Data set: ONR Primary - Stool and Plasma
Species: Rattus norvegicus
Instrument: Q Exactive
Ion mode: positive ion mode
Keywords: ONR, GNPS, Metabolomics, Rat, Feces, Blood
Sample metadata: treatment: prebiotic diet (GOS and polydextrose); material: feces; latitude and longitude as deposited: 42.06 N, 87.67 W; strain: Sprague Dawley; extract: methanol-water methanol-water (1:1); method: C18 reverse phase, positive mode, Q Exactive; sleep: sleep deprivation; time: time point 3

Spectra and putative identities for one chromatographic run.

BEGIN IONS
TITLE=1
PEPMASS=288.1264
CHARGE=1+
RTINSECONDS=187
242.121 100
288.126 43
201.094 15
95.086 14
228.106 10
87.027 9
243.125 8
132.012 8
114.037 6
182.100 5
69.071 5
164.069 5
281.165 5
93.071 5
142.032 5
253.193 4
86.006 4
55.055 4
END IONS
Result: Ion formula C13H22NO4S+; adduct and structure open. Class: Carboxylic acids and derivatives. Estimated probability 0.91.
Assigned peaks: 288.126: C13H22NO4S+ precursor | 242.121: C12H20NO2S+ | 228.106: C11H18NO2S+ | 201.094: C10H17O2S+ | 182.100: C10H16NS+ | 142.032: C6H8NOS+ | 132.012: C4H6NO2S+ | 114.037: C5H8NS+ | 95.086: C7H11+ | 93.071: C7H9+ | 87.027: C4H7S+ | 86.006: C3H4NS+ | 69.071: C5H9+ | 55.055: C4H7+

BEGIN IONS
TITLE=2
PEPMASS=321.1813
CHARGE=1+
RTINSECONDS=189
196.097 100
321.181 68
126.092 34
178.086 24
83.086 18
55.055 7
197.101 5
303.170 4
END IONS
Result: Tentative composition C17H25N2O4+. Estimated probability 0.81.
Assigned peaks: 321.181: C17H25N2O4+ precursor | 303.170: C17H23N2O3+ | 196.097: C10H14NO3+ | 178.086: C10H12NO2+ | 126.092: C7H12NO+ | 83.086: C6H11+ | 55.055: C4H7+

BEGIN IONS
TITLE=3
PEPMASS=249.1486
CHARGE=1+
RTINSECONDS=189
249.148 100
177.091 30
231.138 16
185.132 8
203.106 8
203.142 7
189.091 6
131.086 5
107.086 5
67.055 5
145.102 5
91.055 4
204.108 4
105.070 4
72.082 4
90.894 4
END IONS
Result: Ion formula C15H21O3+; adduct and structure open. Estimated probability 1.00.
Assigned peaks: 249.148: C15H21O3+ precursor | 231.138: C15H19O2+ | 203.106: C13H15O2+ | 189.091: C12H13O2+ | 185.132: C14H17+ | 177.091: C11H13O2+ | 145.102: C11H13+ | 131.086: C10H11+ | 107.086: C8H11+ | 105.070: C8H9+ | 91.055: C7H7+ | 67.055: C5H7+

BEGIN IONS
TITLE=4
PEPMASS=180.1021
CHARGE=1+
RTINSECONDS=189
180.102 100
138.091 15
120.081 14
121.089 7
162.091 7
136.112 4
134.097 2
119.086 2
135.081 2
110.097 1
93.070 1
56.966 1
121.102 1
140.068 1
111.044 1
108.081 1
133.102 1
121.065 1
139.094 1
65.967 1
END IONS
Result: Ion formula C10H14NO2+; adduct and structure open. Estimated probability 0.99.
Assigned peaks: 180.102: C10H14NO2+ precursor | 162.091: C10H12NO+ | 138.091: C8H12NO+ | 136.112: C9H14N+ | 135.081: C9H11O+ | 134.097: C9H12N+ | 121.102: C9H13+ | 121.089: C8H11N+• | 121.065: C8H9O+ | 120.081: C8H10N+ | 119.086: C9H11+ | 111.044: C6H7O2+ | 110.097: C7H12N+ | 108.081: C7H10N+ | 93.070: C7H9+

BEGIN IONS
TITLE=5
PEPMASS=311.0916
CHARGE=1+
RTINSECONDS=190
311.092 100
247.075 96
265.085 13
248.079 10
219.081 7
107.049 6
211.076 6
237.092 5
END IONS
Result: Likely formula C18H14O5 ([M+H]+, ion C18H15O5+). Estimated probability 0.97.
Assigned peaks: 311.092: C18H15O5+ precursor | 247.075: C17H11O2+ | 237.092: C16H13O2+ | 219.081: C16H11O+ | 211.076: C14H11O2+ | 107.049: C7H7O+

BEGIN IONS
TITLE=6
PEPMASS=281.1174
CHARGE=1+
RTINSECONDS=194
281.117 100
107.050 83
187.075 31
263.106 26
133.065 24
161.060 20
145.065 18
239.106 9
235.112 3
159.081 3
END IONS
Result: Ion formula C18H17O3+; adduct and structure open. Estimated probability 1.00.
Assigned peaks: 281.117: C18H17O3+ precursor | 263.106: C18H15O2+ | 239.106: C16H15O2+ | 235.112: C17H15O+ | 187.075: C12H11O2+ | 161.060: C10H9O2+ | 159.081: C11H11O+ | 145.065: C10H9O+ | 133.065: C9H9O+ | 107.050: C7H7O+

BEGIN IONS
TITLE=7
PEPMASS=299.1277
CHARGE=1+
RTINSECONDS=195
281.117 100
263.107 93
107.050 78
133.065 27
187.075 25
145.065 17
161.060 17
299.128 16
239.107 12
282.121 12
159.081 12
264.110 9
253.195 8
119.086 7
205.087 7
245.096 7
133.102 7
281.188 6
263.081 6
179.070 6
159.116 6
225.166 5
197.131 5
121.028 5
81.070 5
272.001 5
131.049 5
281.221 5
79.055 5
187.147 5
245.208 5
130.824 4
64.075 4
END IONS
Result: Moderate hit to Enterolactone, c1(CC2COC(=O)C2Cc2cccc(O)c2)cccc(O)c1; C18H18O4 as [M+H]+. The formula is firmer than the structure. (Furanoid lignans).
Assigned peaks: 299.128: C18H19O4+ precursor | 281.117: C18H17O3+ | 263.107: C18H15O2+ | 239.107: C16H15O2+ | 205.087: C12H13O3+ | 187.075: C12H11O2+ | 179.070: C10H11O3+ | 161.060: C10H9O2+ | 159.081: C11H11O+ | 145.065: C10H9O+ | 133.065: C9H9O+ | 107.050: C7H7O+

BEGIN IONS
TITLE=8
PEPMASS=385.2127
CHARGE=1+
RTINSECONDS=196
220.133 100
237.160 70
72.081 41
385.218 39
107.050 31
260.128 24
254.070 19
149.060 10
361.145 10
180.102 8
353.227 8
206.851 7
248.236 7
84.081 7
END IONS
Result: Ion formula C22H29N2O4+; adduct and structure open. Estimated probability 0.98.
Assigned peaks: 260.128: C15H18NO3+ | 237.160: C13H21N2O2+ | 220.133: C13H18NO2+ | 180.102: C10H14NO2+ | 149.060: C9H9O2+ | 107.050: C7H7O+ | 84.081: C5H10N+ | 72.081: C4H10N+

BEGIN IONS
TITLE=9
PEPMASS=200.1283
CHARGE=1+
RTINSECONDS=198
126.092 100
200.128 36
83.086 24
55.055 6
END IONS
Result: Likely formula C10H17NO3 ([M+H]+, ion C10H18NO3+). Estimated probability 0.96.
Assigned peaks: 200.128: C10H18NO3+ precursor | 126.092: C7H12NO+ | 83.086: C6H11+ | 55.055: C4H7+

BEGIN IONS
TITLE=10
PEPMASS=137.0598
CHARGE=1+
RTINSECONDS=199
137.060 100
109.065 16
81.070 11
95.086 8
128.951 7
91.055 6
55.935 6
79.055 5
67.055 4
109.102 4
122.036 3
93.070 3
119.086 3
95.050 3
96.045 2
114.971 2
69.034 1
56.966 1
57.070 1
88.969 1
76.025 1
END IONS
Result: Ion formula C8H9O2+; adduct and structure open. Estimated probability 1.00.
Assigned peaks: 137.060: C8H9O2+ precursor | 122.036: C7H6O2+• | 109.065: C7H9O+ | 95.050: C6H7O+ | 93.070: C7H9+ | 91.055: C7H7+ | 81.070: C6H9+ | 79.055: C6H7+ | 69.034: C4H5O+ | 67.055: C5H7+

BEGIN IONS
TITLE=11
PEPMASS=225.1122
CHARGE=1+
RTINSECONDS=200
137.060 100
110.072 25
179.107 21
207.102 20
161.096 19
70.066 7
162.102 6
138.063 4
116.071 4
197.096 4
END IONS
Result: Likely formula C12H16O4 ([M+H]+, ion C12H17O4+). Estimated probability 1.00.
Assigned peaks: 207.102: C12H15O3+ | 179.107: C11H15O2+ | 161.096: C11H13O+ | 137.060: C8H9O2+

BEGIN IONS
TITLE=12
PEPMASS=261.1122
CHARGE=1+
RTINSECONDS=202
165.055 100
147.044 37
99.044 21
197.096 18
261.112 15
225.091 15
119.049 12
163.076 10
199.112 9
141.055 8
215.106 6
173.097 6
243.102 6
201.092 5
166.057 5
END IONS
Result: Ion formula C15H17O4+; adduct and structure open. Estimated probability 1.00.
Assigned peaks: 261.112: C15H17O4+ precursor | 243.102: C15H15O3+ | 225.091: C15H13O2+ | 215.106: C14H15O2+ | 201.092: C13H13O2+ | 199.112: C14H15O+ | 197.096: C14H13O+ | 173.097: C12H13O+ | 165.055: C9H9O3+ | 163.076: C10H11O2+ | 147.044: C9H7O2+ | 141.055: C7H9O3+ | 119.049: C8H7O+ | 99.044: C5H7O2+

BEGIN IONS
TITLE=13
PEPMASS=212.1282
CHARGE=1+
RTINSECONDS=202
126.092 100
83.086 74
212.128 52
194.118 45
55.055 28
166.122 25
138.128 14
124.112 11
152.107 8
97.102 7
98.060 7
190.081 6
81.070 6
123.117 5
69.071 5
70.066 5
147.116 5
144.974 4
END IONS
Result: Ion formula C11H18NO3+; adduct and structure open. Estimated probability 1.00.
Assigned peaks: 212.128: C11H18NO3+ precursor | 194.118: C11H16NO2+ | 166.122: C10H16NO+ | 152.107: C9H14NO+ | 138.128: C9H16N+ | 126.092: C7H12NO+ | 124.112: C8H14N+ | 123.117: C9H15+ | 98.060: C5H8NO+ | 97.102: C7H13+ | 83.086: C6H11+ | 81.070: C6H9+ | 70.066: C4H8N+ | 69.071: C5H9+ | 55.055: C4H7+

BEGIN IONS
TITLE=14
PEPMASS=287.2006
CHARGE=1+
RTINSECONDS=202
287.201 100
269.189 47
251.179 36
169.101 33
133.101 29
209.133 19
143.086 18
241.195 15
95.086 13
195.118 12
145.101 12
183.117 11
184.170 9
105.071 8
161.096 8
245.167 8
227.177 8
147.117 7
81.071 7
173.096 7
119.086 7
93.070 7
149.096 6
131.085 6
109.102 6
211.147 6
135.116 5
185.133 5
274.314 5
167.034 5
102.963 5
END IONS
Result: Ion formula C19H27O2+; adduct and structure open. Estimated probability 1.00.
Assigned peaks: 287.201: C19H27O2+ precursor | 269.189: C19H25O+ | 251.179: C19H23+ | 241.195: C18H25+ | 209.133: C16H17+ | 185.133: C14H17+ | 183.117: C14H15+ | 173.096: C12H13O+ | 169.101: C13H13+ | 161.096: C11H13O+ | 149.096: C10H13O+ | 147.117: C11H15+ | 145.101: C11H13+ | 143.086: C11H11+ | 133.101: C10H13+ | 131.085: C10H11+ | 119.086: C9H11+ | 109.102: C8H13+ | 105.071: C8H9+ | 95.086: C7H11+ | 93.070: C7H9+ | 81.071: C6H9+

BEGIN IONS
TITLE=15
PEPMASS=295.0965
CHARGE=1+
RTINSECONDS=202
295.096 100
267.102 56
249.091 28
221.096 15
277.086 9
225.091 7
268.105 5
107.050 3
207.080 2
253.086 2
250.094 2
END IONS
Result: Ion formula C18H15O4+; adduct and structure open. Estimated probability 1.00.
Assigned peaks: 295.096: C18H15O4+ precursor | 277.086: C18H13O3+ | 267.102: C17H15O3+ | 253.086: C16H13O3+ | 249.091: C17H13O2+ | 225.091: C15H13O2+ | 221.096: C16H13O+ | 207.080: C15H11O+ | 107.050: C7H7O+

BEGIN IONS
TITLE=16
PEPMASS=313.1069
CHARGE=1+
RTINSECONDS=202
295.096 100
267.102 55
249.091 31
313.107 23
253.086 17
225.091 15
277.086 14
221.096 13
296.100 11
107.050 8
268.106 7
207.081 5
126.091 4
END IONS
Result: Likely formula C18H16O5 ([M+H]+, ion C18H17O5+). Estimated probability 0.88.
Assigned peaks: 313.107: C18H17O5+ precursor | 295.096: C18H15O4+ | 277.086: C18H13O3+ | 267.102: C17H15O3+ | 253.086: C16H13O3+ | 249.091: C17H13O2+ | 225.091: C15H13O2+ | 221.096: C16H13O+ | 207.081: C15H11O+ | 107.050: C7H7O+

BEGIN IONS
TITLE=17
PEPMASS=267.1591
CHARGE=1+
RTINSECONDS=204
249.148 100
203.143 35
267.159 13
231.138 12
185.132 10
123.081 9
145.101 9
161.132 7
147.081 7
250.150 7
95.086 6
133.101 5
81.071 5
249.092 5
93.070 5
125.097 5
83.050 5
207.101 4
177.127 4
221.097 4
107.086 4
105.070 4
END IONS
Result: Likely formula C15H22O4 ([M+H]+, ion C15H23O4+). Estimated probability 0.91.
Assigned peaks: 267.159: C15H23O4+ precursor | 249.148: C15H21O3+ | 231.138: C15H19O2+ | 207.101: C12H15O3+ | 203.143: C14H19O+ | 185.132: C14H17+ | 177.127: C12H17O+ | 161.132: C12H17+ | 147.081: C10H11O+ | 145.101: C11H13+ | 133.101: C10H13+ | 125.097: C8H13O+ | 123.081: C8H11O+ | 107.086: C8H11+ | 105.070: C8H9+ | 95.086: C7H11+ | 93.070: C7H9+ | 83.050: C5H7O+ | 81.071: C6H9+

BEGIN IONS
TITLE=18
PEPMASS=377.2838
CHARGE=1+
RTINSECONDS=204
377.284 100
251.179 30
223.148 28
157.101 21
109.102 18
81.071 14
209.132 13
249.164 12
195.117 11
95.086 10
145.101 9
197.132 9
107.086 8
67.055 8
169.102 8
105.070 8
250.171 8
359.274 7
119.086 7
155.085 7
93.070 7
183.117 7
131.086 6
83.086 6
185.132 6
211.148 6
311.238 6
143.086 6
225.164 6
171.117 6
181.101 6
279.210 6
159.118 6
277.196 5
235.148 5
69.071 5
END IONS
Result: Ion formula C27H37O+; adduct and structure open. Class: Steroids and steroid derivatives. Estimated probability 0.92.
Assigned peaks: 377.284: C27H37O+ precursor | 359.274: C27H35+ | 311.238: C22H31O+ | 279.210: C21H27+ | 277.196: C21H25+ | 251.179: C19H23+ | 249.164: C19H21+ | 235.148: C18H19+ | 225.164: C17H21+ | 223.148: C17H19+ | 211.148: C16H19+ | 209.132: C16H17+ | 197.132: C15H17+ | 195.117: C15H15+ | 185.132: C14H17+ | 183.117: C14H15+ | 181.101: C14H13+ | 171.117: C13H15+ | 169.102: C13H13+ | 159.118: C12H15+ | 157.101: C12H13+ | 155.085: C12H11+ | 145.101: C11H13+ | 143.086: C11H11+ | 131.086: C10H11+ | 119.086: C9H11+ | 109.102: C8H13+ | 107.086: C8H11+ | 105.070: C8H9+ | 95.086: C7H11+ | 93.070: C7H9+ | 83.086: C6H11+ | 81.071: C6H9+ | 69.071: C5H9+ | 67.055: C5H7+
